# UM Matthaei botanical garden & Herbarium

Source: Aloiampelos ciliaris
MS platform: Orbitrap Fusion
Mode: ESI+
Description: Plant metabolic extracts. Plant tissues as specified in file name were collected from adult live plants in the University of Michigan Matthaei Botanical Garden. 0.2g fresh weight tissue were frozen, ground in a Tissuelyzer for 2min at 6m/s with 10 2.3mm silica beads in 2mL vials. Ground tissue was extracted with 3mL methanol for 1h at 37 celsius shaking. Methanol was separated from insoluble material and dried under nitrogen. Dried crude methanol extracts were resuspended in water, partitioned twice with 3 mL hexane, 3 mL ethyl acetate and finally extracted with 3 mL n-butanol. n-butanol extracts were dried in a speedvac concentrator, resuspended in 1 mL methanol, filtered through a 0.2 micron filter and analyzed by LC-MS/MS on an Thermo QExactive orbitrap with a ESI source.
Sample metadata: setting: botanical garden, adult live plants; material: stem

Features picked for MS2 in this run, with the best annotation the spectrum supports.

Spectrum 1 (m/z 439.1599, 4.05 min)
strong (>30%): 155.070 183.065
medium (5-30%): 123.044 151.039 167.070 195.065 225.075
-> C21H27O10+; most likely C21H26O10 as [M+H]+. No structure assigned.
Candidates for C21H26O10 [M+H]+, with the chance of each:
  19% COc1cc(C(O)C(CO)Oc2c(OC)cc(C(=O)CO)cc2OC)cc(OC)c1O (in silico)
  81% not listed
Peaks:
  225.075 C11H13O5+
  195.065 C10H11O4+
  183.065 C9H11O4+
  167.070 C9H11O3+
  155.070 C8H11O3+
  151.039 C8H7O3+
  123.044 C7H7O2+

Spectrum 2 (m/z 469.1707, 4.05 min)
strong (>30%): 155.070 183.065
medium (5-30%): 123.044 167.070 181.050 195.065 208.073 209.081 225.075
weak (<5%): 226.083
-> Ion formula C22H29O11+; adduct and structure open.
Peaks:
  225.075 C11H13O5+
  209.081 C11H13O4+
  195.065 C10H11O4+
  183.065 C9H11O4+
  181.050 C9H9O4+
  167.070 C9H11O3+
  155.070 C8H11O3+
  123.044 C7H7O2+

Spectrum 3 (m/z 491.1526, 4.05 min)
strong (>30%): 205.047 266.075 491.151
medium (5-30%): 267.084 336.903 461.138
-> C22H28NaO11+; most likely C22H28O11 as [M+Na]+. No structure assigned.
Candidates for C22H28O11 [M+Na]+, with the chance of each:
  19% COc1cc(C(=O)C(CO)Oc2c(OC)cc(C(O)C(O)CO)cc2OC)cc(OC)c1O (in silico)
  81% not listed
Peaks:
  491.151 precursor
  267.084 C11H16NaO6+
  266.075 C11H15NaO6+•
  205.047 C9H10NaO4+

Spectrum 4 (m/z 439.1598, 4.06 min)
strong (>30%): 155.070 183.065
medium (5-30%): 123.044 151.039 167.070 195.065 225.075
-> C21H27O10+; most likely C21H26O10 as [M+H]+. No structure assigned.
Candidates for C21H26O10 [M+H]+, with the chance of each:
  19% COc1cc(C(O)C(CO)Oc2c(OC)cc(C(=O)CO)cc2OC)cc(OC)c1O (in silico)
  81% not listed
Peaks:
  225.075 C11H13O5+
  195.065 C10H11O4+
  183.065 C9H11O4+
  167.070 C9H11O3+
  155.070 C8H11O3+
  151.039 C8H7O3+
  123.044 C7H7O2+

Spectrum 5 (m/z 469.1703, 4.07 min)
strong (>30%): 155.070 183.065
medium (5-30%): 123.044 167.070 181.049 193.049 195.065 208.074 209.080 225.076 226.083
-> Ion formula C22H29O11+; adduct and structure open.
Peaks:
  225.076 C11H13O5+
  209.080 C11H13O4+
  195.065 C10H11O4+
  193.049 C10H9O4+
  183.065 C9H11O4+
  181.049 C9H9O4+
  167.070 C9H11O3+
  155.070 C8H11O3+
  123.044 C7H7O2+

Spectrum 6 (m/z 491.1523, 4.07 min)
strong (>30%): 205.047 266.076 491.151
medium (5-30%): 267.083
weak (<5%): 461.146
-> C22H28NaO11+; most likely C22H28O11 as [M+Na]+. No structure assigned.
Candidates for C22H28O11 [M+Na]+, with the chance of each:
  19% COc1cc(C(=O)C(CO)Oc2c(OC)cc(C(O)C(O)CO)cc2OC)cc(OC)c1O (in silico)
  81% not listed
Peaks:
  491.151 precursor
  267.083 C11H16NaO6+
  266.076 C11H15NaO6+•
  205.047 C9H10NaO4+

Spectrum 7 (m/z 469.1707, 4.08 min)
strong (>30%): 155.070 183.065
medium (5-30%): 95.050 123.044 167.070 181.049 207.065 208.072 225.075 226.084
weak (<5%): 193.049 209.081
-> Ion formula C22H29O11+; adduct and structure open.
Peaks:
  225.075 C11H13O5+
  209.081 C11H13O4+
  208.072 C11H12O4+•
  207.065 C11H11O4+
  193.049 C10H9O4+
  183.065 C9H11O4+
  181.049 C9H9O4+
  167.070 C9H11O3+
  155.070 C8H11O3+
  123.044 C7H7O2+
  95.050 C6H7O+

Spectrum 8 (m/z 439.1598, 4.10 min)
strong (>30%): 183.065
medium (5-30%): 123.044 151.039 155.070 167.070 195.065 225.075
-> C21H27O10+; most likely C21H26O10 as [M+H]+. No structure assigned.
Candidates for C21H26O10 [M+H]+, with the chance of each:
  19% COc1cc(C(O)C(CO)Oc2c(OC)cc(C(=O)CO)cc2OC)cc(OC)c1O (in silico)
  81% not listed
Peaks:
  225.075 C11H13O5+
  195.065 C10H11O4+
  183.065 C9H11O4+
  167.070 C9H11O3+
  155.070 C8H11O3+
  151.039 C8H7O3+
  123.044 C7H7O2+

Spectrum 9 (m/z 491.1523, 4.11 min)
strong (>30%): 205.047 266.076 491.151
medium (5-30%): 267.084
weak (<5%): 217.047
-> C22H28NaO11+; most likely C22H28O11 as [M+Na]+. No structure assigned.
Candidates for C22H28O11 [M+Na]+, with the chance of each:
  19% COc1cc(C(=O)C(CO)Oc2c(OC)cc(C(O)C(O)CO)cc2OC)cc(OC)c1O (in silico)
  81% not listed
Peaks:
  491.151 precursor
  267.084 C11H16NaO6+
  266.076 C11H15NaO6+•
  217.047 C10H10NaO4+
  205.047 C9H10NaO4+

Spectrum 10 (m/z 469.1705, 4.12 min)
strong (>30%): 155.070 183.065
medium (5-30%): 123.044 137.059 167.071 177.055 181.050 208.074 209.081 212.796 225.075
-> Ion formula C22H29O11+; adduct and structure open.
Peaks:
  225.075 C11H13O5+
  209.081 C11H13O4+
  208.074 C11H12O4+•
  183.065 C9H11O4+
  181.050 C9H9O4+
  177.055 C10H9O3+
  167.071 C9H11O3+
  155.070 C8H11O3+
  137.059 C8H9O2+
  123.044 C7H7O2+

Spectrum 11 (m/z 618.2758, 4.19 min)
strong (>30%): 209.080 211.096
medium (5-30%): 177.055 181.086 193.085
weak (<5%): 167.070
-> C28H44NO14+; most likely C28H40O14 as [M+NH4]+. No structure assigned. Likely class: Lignan glycosides.
Candidates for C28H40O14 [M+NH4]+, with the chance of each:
  6% COc1cc(C(OC2OC(CO)C(O)C(O)C2O)C(CO)Oc2c(OC)cc(CCCO)cc2OC)cc(OC)c1O (in silico)
  4% COc1cc(CCCO)cc(OC)c1OC(CO)C(O)c1cc(OC)c(OC2OC(CO)C(O)C(O)C2O)c(OC)c1 (in silico)
  3% COc1cc(C(O)C(COC2OC(CO)C(O)C(O)C2O)Oc2c(OC)cc(CCCO)cc2OC)cc(OC)c1O (in silico)
  87% not listed
Peaks:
  211.096 C11H15O4+
  209.080 C11H13O4+
  193.085 C11H13O3+
  181.086 C10H13O3+
  177.055 C10H9O3+
  167.070 C9H11O3+

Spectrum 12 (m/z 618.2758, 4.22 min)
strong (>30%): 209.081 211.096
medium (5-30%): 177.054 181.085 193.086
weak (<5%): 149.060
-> C28H44NO14+; most likely C28H40O14 as [M+NH4]+. No structure assigned. Likely class: Lignan glycosides.
Candidates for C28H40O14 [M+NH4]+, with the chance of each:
  6% COc1cc(C(OC2OC(CO)C(O)C(O)C2O)C(CO)Oc2c(OC)cc(CCCO)cc2OC)cc(OC)c1O (in silico)
  4% COc1cc(CCCO)cc(OC)c1OC(CO)C(O)c1cc(OC)c(OC2OC(CO)C(O)C(O)C2O)c(OC)c1 (in silico)
  3% COc1cc(C(O)C(COC2OC(CO)C(O)C(O)C2O)Oc2c(OC)cc(CCCO)cc2OC)cc(OC)c1O (in silico)
  87% not listed
Peaks:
  211.096 C11H15O4+
  209.081 C11H13O4+
  193.086 C11H13O3+
  177.054 C10H9O3+
  149.060 C9H9O2+

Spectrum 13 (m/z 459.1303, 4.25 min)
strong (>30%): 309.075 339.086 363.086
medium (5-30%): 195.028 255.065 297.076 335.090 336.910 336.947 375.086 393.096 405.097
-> Ion formula C23H23O10+; adduct and structure open. Possibly formed in the source.
Peaks:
  405.097 C23H17O7+ loss of 3 H2O
  393.096 C22H17O7+ loss of CH6O3
  375.086 C22H15O6+ loss of CH8O4
  363.086 C21H15O6+ loss of C2H8O4
  339.086 C19H15O6+ loss of C4H8O4
  309.075 C18H13O5+ loss of C5H10O5
  297.076 C17H13O5+ loss of C6H10O5
  255.065 C15H11O4+

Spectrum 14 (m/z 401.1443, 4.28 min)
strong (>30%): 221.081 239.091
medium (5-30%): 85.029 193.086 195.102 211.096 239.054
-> Ion formula C18H25O10+; adduct and structure open.
Peaks:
  239.091 C12H15O5+ loss of C6H10O5
  239.054 C11H11O6+ loss of C7H14O4
  221.081 C12H13O4+ loss of C6H12O6
  211.096 C11H15O4+ loss of C7H10O6
  195.102 C11H15O3+
  193.086 C11H13O3+
  85.029 C4H5O2+

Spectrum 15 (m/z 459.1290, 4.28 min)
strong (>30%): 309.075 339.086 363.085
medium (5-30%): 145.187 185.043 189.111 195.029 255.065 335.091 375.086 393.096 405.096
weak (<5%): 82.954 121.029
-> C23H23O10+; most likely C23H22O10 as [M+H]+. No structure assigned.
Peaks:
  405.096 C23H17O7+ loss of 3 H2O
  393.096 C22H17O7+ loss of CH6O3
  375.086 C22H15O6+ loss of CH8O4
  363.085 C21H15O6+ loss of C2H8O4
  339.086 C19H15O6+ loss of C4H8O4
  335.091 C20H15O5+ loss of C3H8O5
  309.075 C18H13O5+ loss of C5H10O5
  255.065 C15H11O4+
  195.029 C9H7O5+
  121.029 C7H5O2+

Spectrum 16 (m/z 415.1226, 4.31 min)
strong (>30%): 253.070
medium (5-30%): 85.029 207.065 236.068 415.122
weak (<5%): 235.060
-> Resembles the [M+H]+ spectrum of Prim-O-glucosylcimifugin (COc1c2c(cc3oc(COC4OC(CO)C(O)C(O)C4O)cc(=O)c13)OC(C(C)(C)O)C2, m/z 469.1704); the precursor differs by -C4H6. 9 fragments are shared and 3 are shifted. Formula C18H22O11, [M+H]+. The formula is firmer than the structure.
Peaks:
  415.122 precursor
  253.070 C12H13O6+ loss of C6H10O5
  235.060 C12H11O5+ loss of C6H12O6
  207.065 C11H11O4+
  85.029 C4H5O2+

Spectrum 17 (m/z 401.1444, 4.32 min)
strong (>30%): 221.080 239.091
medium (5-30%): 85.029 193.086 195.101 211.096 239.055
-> Ion formula C18H25O10+; adduct and structure open.
Peaks:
  239.091 C12H15O5+ loss of C6H10O5
  239.055 C11H11O6+ loss of C7H14O4
  221.080 C12H13O4+ loss of C6H12O6
  211.096 C11H15O4+ loss of C7H10O6
  195.101 C11H15O3+
  193.086 C11H13O3+
  85.029 C4H5O2+

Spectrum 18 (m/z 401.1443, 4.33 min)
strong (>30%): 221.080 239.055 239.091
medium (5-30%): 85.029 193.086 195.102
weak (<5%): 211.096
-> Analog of 3-[3-Hydroxy-4-[3,4,5-trihydroxy-6-(hydroxymethyl)oxan-2-yl]oxyphenyl]prop-2-enoic acid (O=C(O)C=Cc1ccc(OC2OC(CO)C(O)C(O)C2O)c(O)c1); mass difference +58.0419, +C3H6O. (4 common, 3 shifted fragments) So [M+H]+ of C18H24O10. The link is tentative.
Peaks:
  239.091 C12H15O5+ loss of C6H10O5
  221.080 C12H13O4+ loss of C6H12O6
  85.029 C4H5O2+

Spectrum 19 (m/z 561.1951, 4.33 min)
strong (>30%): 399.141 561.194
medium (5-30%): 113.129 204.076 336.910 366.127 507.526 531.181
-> C26H34NaO12+; most likely C26H34O12 as [M+Na]+. No structure assigned.
Candidates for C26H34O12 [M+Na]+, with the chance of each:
  14% COc1cc(CCCO)ccc1OC(CO)C(=O)c1ccc(OC2OC(CO)C(O)C(O)C2O)c(OC)c1 (in silico)
  86% not listed
Peaks:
  561.194 precursor
  399.141 C20H24NaO7+ loss of C6H10O5
  366.127 C16H23NaO8+•

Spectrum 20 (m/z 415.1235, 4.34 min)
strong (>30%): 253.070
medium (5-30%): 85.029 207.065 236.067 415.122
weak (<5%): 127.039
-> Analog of Prim-O-glucosylcimifugin (COc1c2c(cc3oc(COC4OC(CO)C(O)C(O)C4O)cc(=O)c13)OC(C(C)(C)O)C2); mass difference -54.0470, -C4H6. (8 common, 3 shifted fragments) Formula C18H22O11, [M+H]+. The link is tentative.
Peaks:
  415.122 precursor
  253.070 C12H13O6+ loss of C6H10O5
  207.065 C11H11O4+
  127.039 C6H7O3+
  85.029 C4H5O2+

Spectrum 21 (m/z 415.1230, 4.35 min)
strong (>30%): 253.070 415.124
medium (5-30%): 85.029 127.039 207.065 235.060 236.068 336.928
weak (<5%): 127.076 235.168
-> C18H23O11+; most likely C18H22O11 as [M+H]+. No structure assigned.
Candidates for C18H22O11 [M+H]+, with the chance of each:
  7% COc1cc(O)c2c(=O)oc(COC3OC(CO)C(O)C(O)C3O)cc2c1OC (in silico)
  6% COc1cc2oc(COC3OC(CO)C(O)C(O)C3O)cc(=O)c2c(O)c1OC (in silico)
  87% not listed
Peaks:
  415.124 precursor
  253.070 C12H13O6+ loss of C6H10O5
  235.060 C12H11O5+ loss of C6H12O6
  207.065 C11H11O4+
  127.076 C7H11O2+
  127.039 C6H7O3+
  85.029 C4H5O2+

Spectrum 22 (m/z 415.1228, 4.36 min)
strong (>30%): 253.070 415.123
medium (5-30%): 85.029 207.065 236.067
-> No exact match. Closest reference: Prim-O-glucosylcimifugin, COc1c2c(cc3oc(COC4OC(CO)C(O)C(O)C4O)cc(=O)c13)OC(C(C)(C)O)C2 ([M+H]+ 469.1704), shifted by -54.0470 (-C4H6). 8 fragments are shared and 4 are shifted. Ion C18H23O11+, neutral C18H22O11. The formula is firmer than the structure.
Peaks:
  415.123 precursor
  253.070 C12H13O6+ loss of C6H10O5
  207.065 C11H11O4+
  85.029 C4H5O2+

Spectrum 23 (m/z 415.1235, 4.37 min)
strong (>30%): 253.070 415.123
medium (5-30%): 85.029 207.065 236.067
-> Level 3: related to the [M+H]+ ion of Prim-O-glucosylcimifugin, COc1c2c(cc3oc(COC4OC(CO)C(O)C(O)C4O)cc(=O)c13)OC(C(C)(C)O)C2, with -C4H6 (-54.0470 Da). 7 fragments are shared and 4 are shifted. Likely C18H22O11, observed as [M+H]+. The formula is firmer than the structure.
Peaks:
  415.123 precursor
  253.070 C12H13O6+ loss of C6H10O5
  207.065 C11H11O4+
  85.029 C4H5O2+

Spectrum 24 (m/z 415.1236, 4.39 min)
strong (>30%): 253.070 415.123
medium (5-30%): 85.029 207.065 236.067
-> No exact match. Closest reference: Prim-O-glucosylcimifugin, COc1c2c(cc3oc(COC4OC(CO)C(O)C(O)C4O)cc(=O)c13)OC(C(C)(C)O)C2 ([M+H]+ 469.1704), shifted by -54.0470 (-C4H6). (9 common, 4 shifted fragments) So [M+H]+ of C18H22O11. The scaffold is a hypothesis.
Peaks:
  415.123 precursor
  253.070 C12H13O6+ loss of C6H10O5
  207.065 C11H11O4+
  85.029 C4H5O2+

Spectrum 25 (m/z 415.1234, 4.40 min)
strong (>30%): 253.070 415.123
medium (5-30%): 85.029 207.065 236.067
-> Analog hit: Prim-O-glucosylcimifugin | COc1c2c(cc3oc(COC4OC(CO)C(O)C(O)C4O)cc(=O)c13)OC(C(C)(C)O)C2 | [M+H]+ | delta -54.0470 | -C4H6. 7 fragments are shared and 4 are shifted. Formula C18H22O11, [M+H]+. The link is tentative.
Peaks:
  415.123 precursor
  253.070 C12H13O6+ loss of C6H10O5
  207.065 C11H11O4+
  85.029 C4H5O2+
